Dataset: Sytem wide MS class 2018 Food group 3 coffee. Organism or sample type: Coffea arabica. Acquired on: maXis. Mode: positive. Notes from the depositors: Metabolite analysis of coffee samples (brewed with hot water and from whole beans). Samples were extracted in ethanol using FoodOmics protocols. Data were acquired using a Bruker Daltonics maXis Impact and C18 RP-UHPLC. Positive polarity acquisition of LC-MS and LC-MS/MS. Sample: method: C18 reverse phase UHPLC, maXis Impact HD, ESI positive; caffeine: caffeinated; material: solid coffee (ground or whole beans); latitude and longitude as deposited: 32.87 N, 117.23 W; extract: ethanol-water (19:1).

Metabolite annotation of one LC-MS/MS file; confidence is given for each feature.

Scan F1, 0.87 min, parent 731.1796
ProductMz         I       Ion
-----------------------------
  163.038        20 C9H7O3+
  185.022         7
  215.052        17
  377.085       100 C18H17O9+
  378.087        24
Call: Composition C32H36NaO18+; not identified further. Estimated probability 1.00.

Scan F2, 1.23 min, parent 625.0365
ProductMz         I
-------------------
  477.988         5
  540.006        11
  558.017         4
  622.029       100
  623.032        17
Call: Unknown.

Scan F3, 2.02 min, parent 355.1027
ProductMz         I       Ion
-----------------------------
  135.043        21 C8H7O2+
  145.028        15 C9H5O2+
  163.038       100 C9H7O3+
  164.039         8
Call: Level 2: Chlorogenic Acid | C16H18O9 | [M+H]+ | O=C(C=Cc1ccc(O)c(O)c1)OC1CC(O)(C(=O)O)CC(O)C1O The isomer Cryptochlorogenic acid (O=C(C=Cc1ccc(O)c(O)c1)OC1C(O)CC(O)(C(=O)O)CC1O) fits about as well.

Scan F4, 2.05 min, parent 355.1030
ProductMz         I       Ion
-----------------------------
  117.032         7  C8H5O+
  135.043        18 C8H7O2+
  145.028        12 C9H5O2+
  163.039       100 C9H7O3+
  164.042         7
Call: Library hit: Chlorogenic Acid; C16H18O9; [M+H]+; O=C(C=Cc1ccc(O)c(O)c1)OC1CC(O)(C(=O)O)CC(O)C1O. Alternative with the same formula: Cryptochlorogenic acid (O=C(C=Cc1ccc(O)c(O)c1)OC1C(O)CC(O)(C(=O)O)CC1O).

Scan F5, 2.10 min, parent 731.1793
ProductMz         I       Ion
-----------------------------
  163.039        14
  377.085       100 C18H17O9+
  378.088        20
Call: Composition C32H36NaO18+; not identified further. Estimated probability 1.00.

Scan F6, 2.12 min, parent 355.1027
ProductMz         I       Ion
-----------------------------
  117.034         7  C8H5O+
  135.043        21 C8H7O2+
  145.028        14 C9H5O2+
  163.039       100 C9H7O3+
  164.041         9
Call: Putatively Chlorogenic Acid (C16H18O9, [M+H]+): O=C(C=Cc1ccc(O)c(O)c1)OC1CC(O)(C(=O)O)CC(O)C1O The spectrum does not separate it from Cryptochlorogenic acid (O=C(C=Cc1ccc(O)c(O)c1)OC1C(O)CC(O)(C(=O)O)CC1O).

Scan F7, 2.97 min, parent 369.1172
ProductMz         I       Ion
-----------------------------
  117.034         6  C8H5O+
  135.043        19 C8H7O2+
  145.028        14 C9H5O2+
  163.039       100
  164.042         8
Call: Methyl chlorogenate, C17H20O9, [M+H]+, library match (level 2). SMILES COC(=O)C1(O)CC(O)C(O)C(OC(=O)C=Cc2ccc(O)c(O)c2)C1

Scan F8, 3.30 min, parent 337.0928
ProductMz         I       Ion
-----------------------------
  117.033        11  C8H5O+
  135.043        23 C8H7O2+
  145.027        19 C9H5O2+
  163.039       100 C9H7O3+
  164.041         7
Call: Likely formula C16H16O8 ([M+H]+, ion C16H17O8+). Class: Cinnamic acids and derivatives. Estimated probability 0.81.
Structure candidates for C16H16O8 [M+H]+, most likely first: Dactylifric acid, O=C(C=Cc1ccc(O)c(O)c1)OC1C=C(C(=O)O)CC(O)C1O 0.14; 3-Caffeoylquinic acid lactone, O=C(C=Cc1ccc(O)c(O)c1)OC1CC2(O)CC(OC2=O)C1O 0.09; 4-o-caffeoylshikimic acid, O=C(C=Cc1ccc(O)c(O)c1)OC1C(O)C=C(C(=O)O)CC1O 0.07; O=C(C=Cc1ccc(O)c(O)c1)OC12CC(O)C(O)C(C1)OC2=O 0.05; something else 0.65
